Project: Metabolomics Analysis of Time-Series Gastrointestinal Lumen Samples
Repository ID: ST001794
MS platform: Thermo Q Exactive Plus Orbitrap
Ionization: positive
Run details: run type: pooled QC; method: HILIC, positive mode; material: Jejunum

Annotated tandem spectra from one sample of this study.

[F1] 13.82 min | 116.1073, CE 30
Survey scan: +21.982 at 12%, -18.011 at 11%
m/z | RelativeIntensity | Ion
57.9078 | 97 | 
70.0653 | 163 | C4H8N+ loss of C2H6O
72.0810 | 999 | C4H10N+ loss of C2H4O
74.0966 | 413 | C4H12N+ loss of C2H2O
98.0966 | 552 | C6H12N+ loss of H2O
116.1072 | 236 | C6H14NO+ (precursor)
Result: The ion is C6H14NO+. Estimated probability 1.00.

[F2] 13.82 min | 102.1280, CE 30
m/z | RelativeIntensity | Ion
54.9148 | 13 | 
58.0655 | 29 | C3H8N+ loss of C3H8
60.0811 | 179 | C3H10N+ loss of C3H6
72.0810 | 22 | C4H10N+ loss of C2H6
74.0602 | 21 | 
74.0965 | 157 | C4H12N+ loss of C2H4
83.0156 | 12 | 
102.1280 | 999 | C6H16N+ (precursor)
Result: The ion is C6H16N+. Estimated probability 1.00.

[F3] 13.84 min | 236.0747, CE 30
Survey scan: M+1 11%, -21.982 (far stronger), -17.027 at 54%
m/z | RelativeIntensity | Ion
55.9408 | 44 | 
95.0496 | 58 | C6H7O+
108.8528 | 49 | 
141.0011 | 260 | C6H5O2S+ (*S(=O)(=O)c1ccccc1)
219.0482 | 999 | C12H11O2S+ loss of NH3
Result: Best structure, with high confidence: Diphenylsulfone, O=S(=O)(c1ccccc1)c1ccccc1 (C12H10O2S, [M+NH4]+). Class: Benzene and substituted derivatives. Estimated probability 0.95.
Possible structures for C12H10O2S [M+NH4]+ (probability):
  Diphenylsulfone, O=S(=O)(c1ccccc1)c1ccccc1 (0.95)
  other (0.05)

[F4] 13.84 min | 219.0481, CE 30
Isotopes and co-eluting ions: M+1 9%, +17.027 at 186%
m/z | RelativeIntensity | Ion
53.0390 | 174 | C4H5+
95.0494 | 610 | C6H7O+
105.0450 | 202 | 
141.0009 | 906 | C6H5O2S+ loss of C6H6
219.0481 | 999 | C12H11O2S+ (precursor)
Result: Ion C12H11O2S+, likely [M+H]+ of C12H10O2S; structure open. Class: Benzene and substituted derivatives. Estimated probability 1.00.
Possible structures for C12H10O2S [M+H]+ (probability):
  Diphenylsulfone, O=S(=O)(c1ccccc1)c1ccccc1 (0.47)
  other (0.53)

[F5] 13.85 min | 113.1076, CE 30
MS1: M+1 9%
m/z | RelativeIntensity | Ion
56.0500 | 38 | 
58.0655 | 91 | C3H8N+ loss of C3H5N
70.0654 | 999 | C4H8N+ loss of C2H5N
72.0811 | 34 | 
79.0542 | 27 | 
81.0574 | 29 | 
84.0121 | 22 | 
94.0650 | 25 | 
96.0810 | 680 | C6H10N+ loss of NH3
113.1077 | 498 | C6H13N2+ (precursor)
Result: The ion is C6H13N2+. Estimated probability 1.00.

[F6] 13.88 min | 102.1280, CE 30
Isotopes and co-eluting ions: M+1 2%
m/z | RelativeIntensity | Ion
58.0654 | 42 | C3H8N+ loss of C3H8
60.0811 | 213 | C3H10N+ loss of C3H6
74.0966 | 140 | C4H12N+ loss of C2H4
102.1280 | 999 | C6H16N+ (precursor)
Result: The ion is C6H16N+. Class: Organonitrogen compounds. Estimated probability 1.00.

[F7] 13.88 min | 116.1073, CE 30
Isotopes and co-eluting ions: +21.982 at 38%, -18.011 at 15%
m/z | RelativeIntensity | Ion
72.0809 | 999 | C4H10N+ loss of C2H4O
74.0969 | 372 | C4H12N+ loss of C2H2O
98.0962 | 370 | C6H12N+ loss of H2O
116.1074 | 258 | C6H14NO+ (precursor)
Result: The ion is C6H14NO+. Estimated probability 1.00.

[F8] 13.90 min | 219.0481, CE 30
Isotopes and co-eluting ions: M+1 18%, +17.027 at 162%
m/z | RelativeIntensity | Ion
53.0391 | 163 | C4H5+
77.0390 | 22 | 
95.0495 | 627 | C6H7O+
105.0451 | 178 | 
141.0009 | 923 | C6H5O2S+ loss of C6H6
219.0482 | 999 | C12H11O2S+ (precursor)
Result: Ion C12H11O2S+, likely [M+H]+ of C12H10O2S; structure open. Class: Benzene and substituted derivatives. Estimated probability 1.00.
Possible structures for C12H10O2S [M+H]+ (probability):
  Diphenylsulfone, O=S(=O)(c1ccccc1)c1ccccc1 (0.47)
  other (0.53)

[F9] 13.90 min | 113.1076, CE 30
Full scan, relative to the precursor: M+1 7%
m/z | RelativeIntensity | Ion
56.0498 | 25 | 
58.0655 | 162 | C3H8N+ loss of C3H5N
70.0654 | 999 | C4H8N+ loss of C2H5N
72.0809 | 37 | 
96.0810 | 634 | C6H10N+ loss of NH3
113.1075 | 476 | C6H13N2+ (precursor)
Result: Ion C6H13N2+, likely [M+H]+ of C6H12N2; structure open. Estimated probability 0.96.

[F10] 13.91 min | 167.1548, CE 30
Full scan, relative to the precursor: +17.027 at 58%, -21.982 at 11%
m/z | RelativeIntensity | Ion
68.9720 | 11 | 
107.0861 | 14 | C8H11+ loss of C2H8N2
112.8597 | 11 | 
125.1076 | 105 | C7H13N2+ loss of C3H6
167.1548 | 999 | C10H19N2+ (precursor)
Result: The ion is C10H19N2+. Estimated probability 0.99.

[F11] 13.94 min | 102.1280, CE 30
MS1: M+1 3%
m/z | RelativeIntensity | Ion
58.0655 | 62 | C3H8N+ loss of C3H8
60.0811 | 163 | C3H10N+ loss of C3H6
74.0966 | 127 | C4H12N+ loss of C2H4
102.1280 | 999 | C6H16N+ (precursor)
Result: The ion is C6H16N+. Class: Organonitrogen compounds. Estimated probability 1.00.

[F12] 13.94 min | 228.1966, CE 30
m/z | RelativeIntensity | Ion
67.0545 | 151 | C5H7+
69.0701 | 197 | C5H9+
81.0701 | 360 | C6H9+
83.0857 | 457 | C6H11+
95.0859 | 999 | C7H11+
97.1014 | 182 | C7H13+
109.1015 | 541 | C8H13+
119.0865 | 109 | C9H11+
133.1013 | 102 | C10H13+ loss of C3H13NO2
141.0009 | 373 | 
172.0434 | 140 | 
175.1487 | 790 | C13H19+ loss of 2 H2O + NH3
193.1587 | 132 | C13H21O+ loss of H2O + NH3
228.1976 | 116 | C13H26NO2+ (precursor)
Result: The ion is C13H26NO2+. Estimated probability 1.00.

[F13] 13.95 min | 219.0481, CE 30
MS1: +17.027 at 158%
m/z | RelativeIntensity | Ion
53.0391 | 204 | C4H5+
77.0388 | 21 | 
82.9451 | 25 | 
95.0494 | 743 | C6H7O+
105.0450 | 233 | 
141.0009 | 997 | C6H5O2S+ loss of C6H6
219.0481 | 999 | C12H11O2S+ (precursor)
Result: Ion C12H11O2S+, likely [M+H]+ of C12H10O2S; structure open. Class: Benzene and substituted derivatives. Estimated probability 1.00.
Possible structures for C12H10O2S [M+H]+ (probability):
  Diphenylsulfone, O=S(=O)(c1ccccc1)c1ccccc1 (0.47)
  other (0.53)

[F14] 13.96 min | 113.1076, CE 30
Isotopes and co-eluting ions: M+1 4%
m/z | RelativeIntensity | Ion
56.0498 | 40 | 
58.0656 | 118 | C3H8N+ loss of C3H5N
70.0654 | 999 | C4H8N+ loss of C2H5N
96.0810 | 866 | C6H10N+ loss of NH3
113.1075 | 545 | C6H13N2+ (precursor)
Result: Ion C6H13N2+, likely [M+H]+ of C6H12N2; structure open. Estimated probability 0.96.

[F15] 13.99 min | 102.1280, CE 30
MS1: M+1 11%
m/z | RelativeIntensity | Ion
58.0655 | 68 | C3H8N+ loss of C3H8
60.0448 | 14 | 
60.0812 | 184 | C3H10N+ loss of C3H6
74.0602 | 24 | 
74.0968 | 113 | C4H12N+ loss of C2H4
102.1280 | 999 | C6H16N+ (precursor)
Result: The ion is C6H16N+. Estimated probability 1.00.

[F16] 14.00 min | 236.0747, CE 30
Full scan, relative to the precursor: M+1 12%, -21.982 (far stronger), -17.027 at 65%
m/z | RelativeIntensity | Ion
89.9994 | 51 | 
95.0491 | 72 | C6H7O+
141.0010 | 118 | C6H5O2S+ (*S(=O)(=O)c1ccccc1)
200.1263 | 65 | 
219.0482 | 999 | C12H11O2S+ loss of NH3
Result: Best structure, with high confidence: Diphenylsulfone, O=S(=O)(c1ccccc1)c1ccccc1 (C12H10O2S, [M+NH4]+). Class: Benzene and substituted derivatives. Estimated probability 0.95.
Possible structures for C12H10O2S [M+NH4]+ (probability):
  Diphenylsulfone, O=S(=O)(c1ccccc1)c1ccccc1 (0.95)
  other (0.05)

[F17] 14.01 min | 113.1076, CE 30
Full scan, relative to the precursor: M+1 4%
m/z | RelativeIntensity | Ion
54.9314 | 27 | 
56.0497 | 51 | C3H6N+ loss of C3H7N
58.0656 | 61 | C3H8N+ loss of C3H5N
64.9109 | 24 | 
70.0654 | 999 | C4H8N+ loss of C2H5N
84.9428 | 29 | 
96.0810 | 688 | C6H10N+ loss of NH3
113.1076 | 489 | C6H13N2+ (precursor)
Result: Ion C6H13N2+, likely [M+H]+ of C6H12N2; structure open. Estimated probability 0.96.

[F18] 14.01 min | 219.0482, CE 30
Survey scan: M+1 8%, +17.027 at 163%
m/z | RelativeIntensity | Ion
53.0391 | 169 | C4H5+
77.0391 | 59 | C6H5+
82.9453 | 24 | 
95.0494 | 661 | C6H7O+
105.0451 | 237 | 
141.0008 | 999 | C6H5O2S+ loss of C6H6
219.0482 | 998 | C12H11O2S+ (precursor)
Result: The ion is C12H11O2S+. Class: Benzene and substituted derivatives. Estimated probability 1.00.

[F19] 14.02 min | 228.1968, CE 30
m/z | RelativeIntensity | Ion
55.0549 | 187 | C4H7+
67.0545 | 134 | C5H7+
69.0701 | 198 | C5H9+
81.0702 | 383 | C6H9+
83.0857 | 496 | C6H11+
95.0857 | 999 | C7H11+
97.1015 | 228 | C7H13+
109.1016 | 554 | C8H13+
133.1007 | 139 | C10H13+ loss of C3H13NO2
137.0970 | 134 | 
141.0007 | 370 | 
170.0269 | 181 | 
175.1487 | 697 | C13H19+ loss of 2 H2O + NH3
193.1605 | 565 | 
Result: The ion is C13H26NO2+. Estimated probability 1.00.

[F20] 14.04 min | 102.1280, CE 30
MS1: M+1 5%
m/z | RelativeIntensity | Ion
58.0655 | 55 | C3H8N+ loss of C3H8
60.0811 | 179 | C3H10N+ loss of C3H6
74.0602 | 29 | 
74.0965 | 170 | C4H12N+ loss of C2H4
102.1280 | 999 | C6H16N+ (precursor)
Result: The ion is C6H16N+. Class: Organonitrogen compounds. Estimated probability 1.00.

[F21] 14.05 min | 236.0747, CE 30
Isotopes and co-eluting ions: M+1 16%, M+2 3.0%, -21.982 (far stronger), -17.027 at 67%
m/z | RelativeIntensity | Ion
96.1284 | 55 | 
116.9836 | 57 | 
121.0639 | 77 | 
141.0007 | 277 | C6H5O2S+ loss of C6H9N
146.9651 | 92 | 
149.9841 | 63 | 
200.1136 | 115 | 
219.0483 | 999 | C12H11O2S+ loss of NH3
Result: The ion is C12H14NO2S+. Estimated probability 1.00.

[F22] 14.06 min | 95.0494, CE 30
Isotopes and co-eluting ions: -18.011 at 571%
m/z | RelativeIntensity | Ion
53.0391 | 86 | C4H5+ loss of C2H2O
67.0543 | 103 | C5H7+ loss of CO
88.9299 | 67 | 
95.0495 | 999 | C6H7O+ (precursor)
Result: The ion is C6H7O+. Estimated probability 0.97.
Possible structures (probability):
  2-ethynylbut-3-enal, C#CC(C=C)C=O as [M+H]+ (0.19)
  5-Methylfurfuryl alcohol, Cc1ccc(CO)o1 as [M+H-H2O]+ (0.05)
  3-methylpenta-1,2,4-trien-1-one, C=CC(C)=C=C=O as [M+H]+ (0.04)
  other (0.72)

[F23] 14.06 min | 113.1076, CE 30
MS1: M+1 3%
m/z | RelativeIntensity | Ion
53.0390 | 39 | 
56.0499 | 39 | 
58.0654 | 74 | C3H8N+ loss of C3H5N
70.0654 | 999 | C4H8N+ loss of C2H5N
96.0811 | 880 | C6H10N+ loss of NH3
113.1076 | 506 | C6H13N2+ (precursor)
Result: Ion C6H13N2+, likely [M+H]+ of C6H12N2; structure open. Estimated probability 0.96.

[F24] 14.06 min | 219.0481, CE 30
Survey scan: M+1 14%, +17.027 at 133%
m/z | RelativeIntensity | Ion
53.0390 | 170 | C4H5+
82.9450 | 20 | 
95.0494 | 609 | C6H7O+
105.0450 | 200 | 
141.0009 | 943 | C6H5O2S+ loss of C6H6
219.0481 | 999 | C12H11O2S+ (precursor)
Result: Ion C12H11O2S+, likely [M+H]+ of C12H10O2S; structure open. Class: Benzene and substituted derivatives. Estimated probability 1.00.
Possible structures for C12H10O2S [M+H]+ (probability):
  Diphenylsulfone, O=S(=O)(c1ccccc1)c1ccccc1 (0.47)
  other (0.53)

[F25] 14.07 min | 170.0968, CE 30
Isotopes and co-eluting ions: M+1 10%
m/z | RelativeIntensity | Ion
69.0698 | 14 | 
92.0495 | 70 | C6H6N+ loss of C6H6
93.0579 | 54 | C6H7N+•
95.0494 | 31 | 
141.0003 | 21 | 
153.0916 | 20 | 
170.0969 | 999 | C12H12N+ (precursor)
Result: The ion is C12H12N+. Class: Benzene and substituted derivatives. Estimated probability 0.98.

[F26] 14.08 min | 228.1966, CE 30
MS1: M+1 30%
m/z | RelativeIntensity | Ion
69.0703 | 146 | C5H9+
81.0701 | 457 | C6H9+
83.0858 | 533 | C6H11+
95.0856 | 999 | C7H11+
97.1017 | 149 | C7H13+
109.1017 | 611 | C8H13+
111.0806 | 139 | C7H11O+
119.0857 | 150 | C9H11+
133.1011 | 126 | C10H13+ loss of C3H13NO2
141.0008 | 554 | 
172.0439 | 182 | 
175.1486 | 754 | C13H19+ loss of 2 H2O + NH3
193.1593 | 417 | C13H21O+ loss of H2O + NH3
228.1974 | 170 | C13H26NO2+ (precursor)
Result: The ion is C13H26NO2+. Estimated probability 1.00.

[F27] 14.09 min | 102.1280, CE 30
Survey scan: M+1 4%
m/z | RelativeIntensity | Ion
57.0814 | 15 | 
58.0655 | 28 | C3H8N+ loss of C3H8
60.0812 | 198 | C3H10N+ loss of C3H6
72.0810 | 27 | C4H10N+ loss of C2H6
74.0603 | 28 | 
74.0966 | 173 | C4H12N+ loss of C2H4
102.1280 | 999 | C6H16N+ (precursor)
Result: The ion is C6H16N+. Class: Organonitrogen compounds. Estimated probability 1.00.

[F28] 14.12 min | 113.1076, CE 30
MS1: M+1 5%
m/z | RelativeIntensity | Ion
58.0655 | 142 | C3H8N+ loss of C3H5N
67.9824 | 37 | 
70.0654 | 999 | C4H8N+ loss of C2H5N
72.0812 | 49 | C4H10N+ loss of C2H3N
79.0545 | 34 | 
96.0810 | 808 | C6H10N+ loss of NH3
113.1077 | 510 | C6H13N2+ (precursor)
Result: The ion is C6H13N2+. Estimated probability 1.00.

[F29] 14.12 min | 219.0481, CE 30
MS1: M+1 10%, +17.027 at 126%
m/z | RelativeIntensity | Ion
53.0391 | 200 | C4H5+
77.0388 | 34 | 
95.0494 | 670 | C6H7O+
105.0452 | 200 | 
141.0008 | 934 | C6H5O2S+ loss of C6H6
219.0480 | 999 | C12H11O2S+ (precursor)
Result: Ion C12H11O2S+, likely [M+H]+ of C12H10O2S; structure open. Class: Benzene and substituted derivatives. Estimated probability 1.00.
Possible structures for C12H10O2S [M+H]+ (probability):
  Diphenylsulfone, O=S(=O)(c1ccccc1)c1ccccc1 (0.47)
  other (0.53)

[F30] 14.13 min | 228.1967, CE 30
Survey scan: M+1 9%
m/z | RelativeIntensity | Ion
55.0546 | 133 | C4H7+
67.0545 | 152 | C5H7+
81.0699 | 411 | C6H9+
83.0855 | 439 | C6H11+
95.0858 | 999 | C7H11+
97.1011 | 176 | C7H13+
109.1016 | 635 | C8H13+
119.0854 | 180 | C9H11+
141.0007 | 574 | 
170.0275 | 202 | 
172.0437 | 194 | 
175.1490 | 787 | C13H19+ loss of 2 H2O + NH3
193.1593 | 545 | C13H21O+ loss of H2O + NH3
228.1954 | 212 | C13H26NO2+ (precursor)
Result: The ion is C13H26NO2+. Estimated probability 1.00.

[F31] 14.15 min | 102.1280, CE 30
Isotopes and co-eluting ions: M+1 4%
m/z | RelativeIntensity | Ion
54.9769 | 14 | 
58.0656 | 74 | C3H8N+ loss of C3H8
60.0811 | 163 | C3H10N+ loss of C3H6
71.9458 | 14 | 
72.0808 | 19 | C4H10N+ loss of C2H6
74.0602 | 24 | 
74.0966 | 126 | C4H12N+ loss of C2H4
102.1280 | 999 | C6H16N+ (precursor)
Result: The ion is C6H16N+. Class: Organonitrogen compounds. Estimated probability 1.00.

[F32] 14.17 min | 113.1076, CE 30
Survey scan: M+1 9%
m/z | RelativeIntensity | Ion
58.0653 | 55 | C3H8N+ loss of C3H5N
70.0654 | 999 | C4H8N+ loss of C2H5N
72.0808 | 63 | C4H10N+ loss of C2H3N
96.0811 | 739 | C6H10N+ loss of NH3
113.1077 | 452 | C6H13N2+ (precursor)
Result: Ion C6H13N2+, likely [M+H]+ of C6H12N2; structure open. Estimated probability 0.96.

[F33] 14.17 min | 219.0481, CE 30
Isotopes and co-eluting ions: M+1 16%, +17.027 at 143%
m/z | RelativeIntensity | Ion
53.0390 | 210 | C4H5+
77.0391 | 58 | C6H5+
95.0494 | 680 | C6H7O+
105.0451 | 207 | 
141.0009 | 909 | C6H5O2S+ loss of C6H6
219.0482 | 999 | C12H11O2S+ (precursor)
Result: Ion C12H11O2S+, likely [M+H]+ of C12H10O2S; structure open. Estimated probability 1.00.
Possible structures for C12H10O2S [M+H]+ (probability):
  Diphenylsulfone, O=S(=O)(c1ccccc1)c1ccccc1 (0.47)
  other (0.53)
